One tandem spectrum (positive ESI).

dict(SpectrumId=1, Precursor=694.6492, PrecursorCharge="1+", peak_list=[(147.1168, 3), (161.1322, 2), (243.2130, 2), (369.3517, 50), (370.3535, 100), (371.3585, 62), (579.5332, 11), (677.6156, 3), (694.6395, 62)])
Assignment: CE 20:2, C47H80O2, [M+NH4]+; cholesteryl ester by its class-specific fragments. The chain is known only by its carbons and double bonds. Retention time: 10.9 min.
Assigned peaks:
- 369.3517 = C27H45+

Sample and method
Organism: Homo sapiens
Method: positive mode
Time: 3 months
Treatment: aromatase inhibitor therapy
Material: serum
Clinical group: stopped therapy within 6 months due to arthralgia
Dataset: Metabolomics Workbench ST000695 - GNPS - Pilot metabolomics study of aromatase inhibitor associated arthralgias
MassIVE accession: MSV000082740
